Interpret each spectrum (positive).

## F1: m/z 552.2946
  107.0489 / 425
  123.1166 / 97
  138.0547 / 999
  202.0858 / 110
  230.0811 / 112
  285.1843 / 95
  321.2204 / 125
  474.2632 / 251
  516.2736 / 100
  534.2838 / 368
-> Ion formula C32H42NO7+; adduct and structure open. It comes off at 5.8 min.
Peak assignments: 107.0489: C7H7O+; 123.1166: C9H15+; 138.0547: C7H8NO2+; 202.0858: C12H12NO2+; 230.0811: C13H12NO3+; 285.1843: C19H25O2+; 321.2204: C23H29O+; 474.2632: C30H36NO4+ (C2H6O3 lost); 516.2736: C32H38NO5+ (2 H2O lost); 534.2838: C32H40NO6+ (H2O lost)

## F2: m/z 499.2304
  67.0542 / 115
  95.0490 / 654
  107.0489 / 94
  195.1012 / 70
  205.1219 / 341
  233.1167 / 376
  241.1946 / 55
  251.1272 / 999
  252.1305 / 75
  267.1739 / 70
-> Ion formula C28H35O8+; adduct and structure open. It comes off at 5.8 min.
Peak assignments: 67.0542: C5H7+; 95.0490: C6H7O+; 107.0489: C7H7O+; 195.1012: C11H15O3+; 205.1219: C13H17O2+; 233.1167: C14H17O3+; 241.1946: C18H25+; 251.1272: C14H19O4+; 267.1739: C19H23O+
Candidates for C28H34O8 [M+H]+, with the chance of each: Bisvertinol, CC=CC=CC(=O)C1=C(O)C2(C)C3C(C(=O)C=CC=CC)=C(O)C(C)=C(O)C3(C)OC2(O)C(C)(O)C1, p=0.21; CC=CC=CC(O)=C1C(=O)C(C)=C(O)C2(C)OC3(O)C(C)(O)CC4=C(OC(C=CC)CC4=O)C3(C)C12, p=0.08; none of these, p=0.71

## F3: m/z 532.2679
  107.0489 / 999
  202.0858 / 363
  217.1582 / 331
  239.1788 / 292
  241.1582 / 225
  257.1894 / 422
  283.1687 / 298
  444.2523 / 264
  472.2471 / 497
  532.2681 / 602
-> Ion formula C32H38NO6+; adduct and structure open. It comes off at 5.9 min.
Peak assignments: 107.0489: C7H7O+; 202.0858: C12H12NO2+; 217.1582: C15H21O+; 239.1788: C18H23+; 241.1582: C17H21O+; 257.1894: C18H25O+; 283.1687: C19H23O2+; 444.2523: C29H34NO3+ (C3H4O3 lost); 472.2471: C30H34NO4+ (C2H4O2 lost); 532.2681: precursor

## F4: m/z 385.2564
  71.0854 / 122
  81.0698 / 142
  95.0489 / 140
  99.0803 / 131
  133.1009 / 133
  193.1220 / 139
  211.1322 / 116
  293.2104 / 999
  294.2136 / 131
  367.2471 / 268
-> Ion formula C21H37O6+; adduct and structure open. It comes off at 5.9 min.
Peak assignments: 71.0854: C5H11+; 81.0698: C6H9+; 95.0489: C6H7O+; 99.0803: C6H11O+; 133.1009: C10H13+; 193.1220: C12H17O2+; 211.1322: C12H19O3+; 293.2104: C18H29O3+ (C3H8O3 lost); 367.2471: C21H35O5+ (H2O lost)

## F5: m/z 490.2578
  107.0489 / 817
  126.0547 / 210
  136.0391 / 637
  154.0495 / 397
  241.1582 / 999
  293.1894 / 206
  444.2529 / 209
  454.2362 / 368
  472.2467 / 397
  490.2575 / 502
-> Ion formula C30H36NO5+; adduct and structure open. It comes off at 5.9 min.
Peak assignments: 107.0489: C7H7O+; 126.0547: C6H8NO2+; 136.0391: C7H6NO2+; 154.0495: C7H8NO3+; 241.1582: C17H21O+; 293.1894: C21H25O+; 444.2529: C29H34NO3+ (CH2O2 lost); 454.2362: C30H32NO3+ (2 H2O lost); 472.2467: C30H34NO4+ (H2O lost); 490.2575: precursor

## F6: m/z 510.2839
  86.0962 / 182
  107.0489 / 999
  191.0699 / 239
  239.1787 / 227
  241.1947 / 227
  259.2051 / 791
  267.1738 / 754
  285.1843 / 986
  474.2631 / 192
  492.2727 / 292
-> Ion formula C30H40NO6+; adduct and structure open. It comes off at 6.0 min.
Peak assignments: 86.0962: C5H12N+; 107.0489: C7H7O+; 191.0699: C11H11O3+; 239.1787: C18H23+; 241.1947: C18H25+; 259.2051: C18H27O+; 267.1738: C19H23O+; 285.1843: C19H25O2+; 474.2631: C30H36NO4+ (2 H2O lost); 492.2727: C30H38NO5+ (H2O lost)

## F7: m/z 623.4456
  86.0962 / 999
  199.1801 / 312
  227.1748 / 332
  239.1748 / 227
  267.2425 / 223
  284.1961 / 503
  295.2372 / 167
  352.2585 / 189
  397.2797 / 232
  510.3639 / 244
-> Ion C32H59N6O6+, likely [M+H]+ of C32H58N6O6; structure open. Class: Carboxylic acids and derivatives. It comes off at 6.1 min.
Peak assignments: 86.0962: C5H12N+; 199.1801: C11H23N2O+; 227.1748: C12H23N2O2+; 239.1748: C13H23N2O2+; 267.2425: C16H31N2O+; 284.1961: C14H26N3O3+; 295.2372: C17H31N2O2+; 352.2585: C19H34N3O3+; 397.2797: C20H37N4O4+; 510.3639: C26H48N5O5+

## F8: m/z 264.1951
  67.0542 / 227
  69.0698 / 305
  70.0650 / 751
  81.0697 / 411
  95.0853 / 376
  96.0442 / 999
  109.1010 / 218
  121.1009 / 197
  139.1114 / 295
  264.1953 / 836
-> Ion formula C16H26NO2+; adduct and structure open. It comes off at 6.1 min.
Peak assignments: 67.0542: C5H7+; 69.0698: C5H9+; 70.0650: C4H8N+; 81.0697: C6H9+; 95.0853: C7H11+; 96.0442: C5H6NO+; 109.1010: C8H13+; 121.1009: C9H13+; 139.1114: C9H15O+; 264.1953: precursor

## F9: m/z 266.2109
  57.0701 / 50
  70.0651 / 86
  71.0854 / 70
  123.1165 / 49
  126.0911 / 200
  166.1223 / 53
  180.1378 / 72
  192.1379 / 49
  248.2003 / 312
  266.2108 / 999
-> Ion formula C16H28NO2+; adduct and structure open. It comes off at 6.1 min.
Peak assignments: 57.0701: C4H9+; 70.0651: C4H8N+; 71.0854: C5H11+; 123.1165: C9H15+; 126.0911: C7H12NO+; 166.1223: C10H16NO+; 180.1378: C11H18NO+ (C5H10O lost); 192.1379: C12H18NO+ (C4H10O lost); 248.2003: C16H26NO+ (H2O lost); 266.2108: precursor

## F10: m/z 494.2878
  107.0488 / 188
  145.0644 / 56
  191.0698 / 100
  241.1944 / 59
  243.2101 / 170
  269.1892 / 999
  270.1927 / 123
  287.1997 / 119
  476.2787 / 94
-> Ion formula C30H40NO5+; adduct and structure open. It comes off at 6.2 min.
Peak assignments: 107.0488: C7H7O+; 145.0644: C10H9O+; 191.0698: C11H11O3+; 241.1944: C18H25+; 243.2101: C18H27+; 269.1892: C19H25O+; 287.1997: C19H27O2+; 476.2787: C30H38NO4+ (H2O lost)

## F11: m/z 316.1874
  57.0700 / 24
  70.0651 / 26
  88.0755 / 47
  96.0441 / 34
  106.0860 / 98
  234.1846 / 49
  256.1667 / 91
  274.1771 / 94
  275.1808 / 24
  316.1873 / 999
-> Ion C17H27NNaO3+, likely [M+Na]+ of C17H27NO3; structure open. It comes off at 6.2 min.
Peak assignments: 57.0700: C4H9+; 70.0651: C4H8N+; 88.0755: C4H10NO+; 96.0441: C5H6NO+; 106.0860: C4H12NO2+; 234.1846: C15H24NO+ (C2H3NaO2 lost); 256.1667: C15H23NNaO+ (C2H4O2 lost); 274.1771: C15H25NNaO2+ (C2H2O lost); 316.1873: precursor

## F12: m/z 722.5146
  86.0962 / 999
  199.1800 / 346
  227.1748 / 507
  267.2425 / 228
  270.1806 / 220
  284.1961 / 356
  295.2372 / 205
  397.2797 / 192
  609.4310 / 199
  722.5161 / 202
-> Ion C37H68N7O7+, likely [M+H]+ of C37H67N7O7; structure open. Class: Carboxylic acids and derivatives. It comes off at 6.2 min.
Peak assignments: 86.0962: C5H12N+; 199.1800: C11H23N2O+; 227.1748: C12H23N2O2+; 267.2425: C16H31N2O+; 270.1806: C13H24N3O3+; 284.1961: C14H26N3O3+; 295.2372: C17H31N2O2+; 397.2797: C20H37N4O4+; 609.4310: C31H57N6O6+; 722.5161: precursor

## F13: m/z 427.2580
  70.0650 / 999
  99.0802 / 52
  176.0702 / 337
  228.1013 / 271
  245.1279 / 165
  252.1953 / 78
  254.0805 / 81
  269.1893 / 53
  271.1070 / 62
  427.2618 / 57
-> Ion C25H35N2O4+, likely [M+H]+ of C25H34N2O4; structure open. It comes off at 6.2 min.
Peak assignments: 70.0650: C4H8N+; 99.0802: C6H11O+; 176.0702: C10H10NO2+; 228.1013: C14H14NO2+; 245.1279: C14H17N2O2+; 252.1953: C15H26NO2+; 254.0805: C15H12NO3+; 269.1893: C19H25O+; 271.1070: C15H15N2O3+; 427.2618: precursor

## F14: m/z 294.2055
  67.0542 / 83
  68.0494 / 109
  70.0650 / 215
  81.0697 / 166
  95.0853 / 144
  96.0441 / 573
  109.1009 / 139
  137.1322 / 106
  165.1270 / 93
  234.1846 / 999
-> Ion formula C17H28NO3+; adduct and structure open. It comes off at 6.3 min.
Peak assignments: 67.0542: C5H7+; 68.0494: C4H6N+; 70.0650: C4H8N+; 81.0697: C6H9+; 95.0853: C7H11+; 96.0441: C5H6NO+; 109.1009: C8H13+; 137.1322: C10H17+; 165.1270: C11H17O+; 234.1846: C15H24NO+ (C2H4O2 lost)

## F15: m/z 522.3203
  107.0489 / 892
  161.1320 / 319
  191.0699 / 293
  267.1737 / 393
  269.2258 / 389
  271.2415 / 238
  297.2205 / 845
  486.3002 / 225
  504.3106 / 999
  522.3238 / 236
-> Ion formula C32H44NO5+; adduct and structure open. It comes off at 6.3 min.
Peak assignments: 107.0489: C7H7O+; 161.1320: C12H17+; 191.0699: C11H11O3+; 267.1737: C19H23O+; 269.2258: C20H29+; 271.2415: C20H31+; 297.2205: C21H29O+; 486.3002: C32H40NO3+ (2 H2O lost); 504.3106: C32H42NO4+ (H2O lost); 522.3238: precursor

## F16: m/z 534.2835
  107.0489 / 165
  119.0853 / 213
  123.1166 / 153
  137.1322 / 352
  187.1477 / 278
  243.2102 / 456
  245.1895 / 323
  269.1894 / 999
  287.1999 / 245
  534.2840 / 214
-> Ion formula C32H40NO6+; adduct and structure open. It comes off at 6.4 min.
Peak assignments: 107.0489: C7H7O+; 119.0853: C9H11+; 123.1166: C9H15+; 137.1322: C10H17+; 187.1477: C14H19+; 243.2102: C18H27+; 245.1895: C17H25O+; 269.1894: C19H25O+; 287.1999: C19H27O2+; 534.2840: precursor

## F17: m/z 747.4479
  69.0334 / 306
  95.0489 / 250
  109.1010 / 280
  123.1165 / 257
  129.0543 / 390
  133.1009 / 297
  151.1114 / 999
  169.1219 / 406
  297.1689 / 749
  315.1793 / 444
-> Ion formula C38H67O14+; adduct and structure open. It comes off at 6.4 min.
Peak assignments: 69.0334: C4H5O+; 95.0489: C6H7O+; 109.1010: C8H13+; 123.1165: C9H15+; 129.0543: C6H9O3+; 133.1009: C10H13+; 151.1114: C10H15O+; 169.1219: C10H17O2+; 297.1689: C16H25O5+; 315.1793: C16H27O6+

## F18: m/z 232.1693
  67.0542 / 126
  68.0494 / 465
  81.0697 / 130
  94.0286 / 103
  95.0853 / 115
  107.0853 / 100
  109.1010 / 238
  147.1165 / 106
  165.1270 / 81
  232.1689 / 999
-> Ion formula C15H22NO+; adduct and structure open. It comes off at 6.4 min.
Peak assignments: 67.0542: C5H7+; 68.0494: C4H6N+; 81.0697: C6H9+; 94.0286: C5H4NO+; 95.0853: C7H11+; 107.0853: C8H11+; 109.1010: C8H13+; 147.1165: C11H15+ (C4H7NO lost); 165.1270: C11H17O+ (C4H5N lost); 232.1689: precursor

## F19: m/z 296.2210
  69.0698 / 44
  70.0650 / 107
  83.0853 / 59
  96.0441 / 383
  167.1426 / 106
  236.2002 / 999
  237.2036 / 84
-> Ion C17H30NO3+, likely [M+H]+ of C17H29NO3; structure open. It comes off at 6.5 min.
Peak assignments: 69.0698: C5H9+; 70.0650: C4H8N+; 83.0853: C6H11+; 96.0441: C5H6NO+; 167.1426: C11H19O+; 236.2002: C15H26NO+ (C2H4O2 lost)

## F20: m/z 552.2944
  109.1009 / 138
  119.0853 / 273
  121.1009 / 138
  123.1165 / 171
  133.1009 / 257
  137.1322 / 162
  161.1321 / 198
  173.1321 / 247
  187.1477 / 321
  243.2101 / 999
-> Formula only (level 4): ion C32H42NO7+; adduct uncertain. It comes off at 6.6 min.
Peak assignments: 109.1009: C8H13+; 119.0853: C9H11+; 121.1009: C9H13+; 123.1165: C9H15+; 133.1009: C10H13+; 137.1322: C10H17+; 161.1321: C12H17+; 173.1321: C13H17+; 187.1477: C14H19+; 243.2101: C18H27+

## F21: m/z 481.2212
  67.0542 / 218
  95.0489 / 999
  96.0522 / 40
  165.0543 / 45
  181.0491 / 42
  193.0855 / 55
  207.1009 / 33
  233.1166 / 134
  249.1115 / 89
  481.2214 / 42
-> Ion formula C28H33O7+; adduct and structure open. It comes off at 6.6 min.
Peak assignments: 67.0542: C5H7+; 95.0489: C6H7O+; 165.0543: C9H9O3+; 181.0491: C9H9O4+; 193.0855: C11H13O3+; 233.1166: C14H17O3+; 249.1115: C14H17O4+; 481.2214: precursor
Candidates for C28H32O7 [M+H]+, with the chance of each: CC=CC=CC(=O)C12C(=O)C(C)=C(O)C(C)(O)C1C1C(=C(O)C=CC=CC)C(=O)C2(C)C(=O)C1C (in silico), p=0.08; CC=CC=CC(=O)C12C(=O)C(C)=CC(C)(O)C1C1C(=C(O)C=CC=CC)C(=O)C2(C)C(=O)C1(C)O, p=0.06; none of these, p=0.86

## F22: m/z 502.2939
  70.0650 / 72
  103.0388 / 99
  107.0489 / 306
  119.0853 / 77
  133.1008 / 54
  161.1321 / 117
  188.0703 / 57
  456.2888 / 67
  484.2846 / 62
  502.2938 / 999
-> Ion formula C32H40NO4+; adduct and structure open. It comes off at 6.7 min.
Peak assignments: 70.0650: C4H8N+; 103.0388: C4H7O3+; 107.0489: C7H7O+; 119.0853: C9H11+; 133.1008: C10H13+; 161.1321: C12H17+; 188.0703: C11H10NO2+; 456.2888: C31H38NO2+ (CH2O2 lost); 484.2846: C32H38NO3+ (H2O lost); 502.2938: precursor

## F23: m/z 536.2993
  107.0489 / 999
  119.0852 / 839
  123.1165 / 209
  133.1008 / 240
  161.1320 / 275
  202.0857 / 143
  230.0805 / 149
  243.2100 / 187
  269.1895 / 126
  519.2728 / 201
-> Ion formula C32H42NO6+; adduct and structure open. It comes off at 6.8 min.
Peak assignments: 107.0489: C7H7O+; 119.0852: C9H11+; 123.1165: C9H15+; 133.1008: C10H13+; 161.1320: C12H17+; 202.0857: C12H12NO2+; 230.0805: C13H12NO3+; 243.2100: C18H27+; 269.1895: C19H25O+; 519.2728: C32H39O6+ (NH3 lost)

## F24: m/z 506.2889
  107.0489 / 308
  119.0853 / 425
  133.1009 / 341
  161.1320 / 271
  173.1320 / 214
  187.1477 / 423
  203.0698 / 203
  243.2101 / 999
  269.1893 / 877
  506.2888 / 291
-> Ion formula probably C31H40NO5+. This ion alone may not settle the call. It comes off at 6.8 min.
Peak assignments: 107.0489: C7H7O+; 119.0853: C9H11+; 133.1009: C10H13+; 161.1320: C12H17+; 173.1320: C13H17+; 187.1477: C14H19+; 203.0698: C12H11O3+; 243.2101: C18H27+; 269.1893: C19H25O+; 506.2888: precursor

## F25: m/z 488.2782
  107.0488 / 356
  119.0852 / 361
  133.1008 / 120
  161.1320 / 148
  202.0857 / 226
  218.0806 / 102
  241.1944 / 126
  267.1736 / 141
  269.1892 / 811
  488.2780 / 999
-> Ion formula C31H38NO4+; adduct and structure open. It comes off at 6.8 min.
Peak assignments: 107.0488: C7H7O+; 119.0852: C9H11+; 133.1008: C10H13+; 161.1320: C12H17+; 202.0857: C12H12NO2+; 218.0806: C12H12NO3+; 241.1944: C18H25+; 267.1736: C19H23O+; 269.1892: C19H25O+; 488.2780: precursor

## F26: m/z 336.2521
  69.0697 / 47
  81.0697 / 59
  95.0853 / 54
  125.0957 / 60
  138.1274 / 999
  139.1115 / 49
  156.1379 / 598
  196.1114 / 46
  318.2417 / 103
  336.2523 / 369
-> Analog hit: 1-[2-(hydroxymethyl)pyrrolidin-1-yl]-2-methyldec-8-ene-1,3-dione | CC=CCCCCC(=O)C(C)C(=O)N1CCCC1CO | [M+H]+ | delta +54.0470 | +C4H6. That gives C20H33NO3 ([M+H]+). The link is tentative. It comes off at 6.8 min.
Peak assignments: 69.0697: C5H9+; 81.0697: C6H9+; 95.0853: C7H11+; 125.0957: C8H13O+; 138.1274: C9H16N+; 139.1115: C9H15O+; 156.1379: C9H18NO+; 318.2417: C20H32NO2+ (H2O lost); 336.2523: precursor

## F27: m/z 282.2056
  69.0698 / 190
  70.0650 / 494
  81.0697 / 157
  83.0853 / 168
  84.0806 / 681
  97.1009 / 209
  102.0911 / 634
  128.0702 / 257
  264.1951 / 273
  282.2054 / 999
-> Formula C16H27NO3, ion [M+H]+. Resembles 1-[2-(hydroxymethyl)pyrrolidin-1-yl]-2-methyldec-8-ene-1,3-dione (CC=CCCCCC(=O)C(C)C(=O)N1CCCC1CO) but not peak for peak; possibly an isomer. It comes off at 6.9 min.
Peak assignments: 69.0698: C5H9+; 81.0697: C6H9+; 83.0853: C6H11+; 84.0806: C5H10N+; 97.1009: C7H13+; 102.0911: C5H12NO+; 128.0702: C6H10NO2+; 264.1951: C16H26NO2+ (H2O lost); 282.2054: precursor

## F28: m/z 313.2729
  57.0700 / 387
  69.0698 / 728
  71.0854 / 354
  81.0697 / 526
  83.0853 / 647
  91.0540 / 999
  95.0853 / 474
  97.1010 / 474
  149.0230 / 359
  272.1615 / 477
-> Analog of Methyl 12-hydroxyoctadecanoate (CCCCCCC(O)CCCCCCCCCCC(=O)OC); mass difference -2.0157, -H2. Formula C19H36O3, [M+H]+. Most simply two fewer hydrogens (one more ring or double bond), position undetermined. Treat the relationship as a lead only. It comes off at 6.9 min.
Peak assignments: 57.0700: C4H9+; 69.0698: C5H9+; 71.0854: C5H11+; 81.0697: C6H9+; 83.0853: C6H11+; 91.0540: C7H7+; 95.0853: C7H11+; 97.1010: C7H13+

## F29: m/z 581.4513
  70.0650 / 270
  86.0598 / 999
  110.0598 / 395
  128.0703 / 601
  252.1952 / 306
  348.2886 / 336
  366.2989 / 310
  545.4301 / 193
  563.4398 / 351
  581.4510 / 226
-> Ion formula C33H61N2O6+; adduct and structure open. It comes off at 7.0 min.
Peak assignments: 70.0650: C4H8N+; 86.0598: C4H8NO+; 110.0598: C6H8NO+; 128.0703: C6H10NO2+; 252.1952: C15H26NO2+; 348.2886: C22H38NO2+; 366.2989: C22H40NO3+; 545.4301: C33H57N2O4+ (2 H2O lost); 563.4398: C33H59N2O5+ (H2O lost); 581.4510: precursor

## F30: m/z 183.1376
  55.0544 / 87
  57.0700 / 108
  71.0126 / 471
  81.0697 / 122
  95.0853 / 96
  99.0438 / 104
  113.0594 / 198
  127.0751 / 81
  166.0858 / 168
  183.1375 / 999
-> Ion C11H19O2+, likely [M+H]+ of C11H18O2; structure open. It comes off at 7.0 min.
Peak assignments: 55.0544: C4H7+; 57.0700: C4H9+; 71.0126: C3H3O2+; 81.0697: C6H9+; 95.0853: C7H11+ (C4H8O2 lost); 99.0438: C5H7O2+ (C6H12 lost); 113.0594: C6H9O2+ (C5H10 lost); 127.0751: C7H11O2+ (C4H8 lost); 183.1375: precursor
Candidates for C11H18O2 [M+H]+, with the chance of each: 2-hexyl-2,3-dihydropyran-4-one, CCCCCCC1CC(=O)C=CO1, p=0.18; 4-hexyl-3-hydroxycyclopent-2-en-1-one, CCCCCCC1CC(=O)C=C1O, p=0.04; 3-methyl-2-pentyl-2,3-dihydropyran-4-one, CCCCCC1OC=CC(=O)C1C, p=0.04; 2-methyl-2-pentyl-3H-pyran-4-one, CCCCCC1(C)CC(=O)C=CO1, p=0.04; none of these, p=0.70

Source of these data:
Study organism: Alternaria
Mass spectrometer: Q Exactive
Sample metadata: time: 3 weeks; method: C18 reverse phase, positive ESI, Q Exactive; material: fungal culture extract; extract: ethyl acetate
Data set: Chemical and Genetic Fungal Diversity
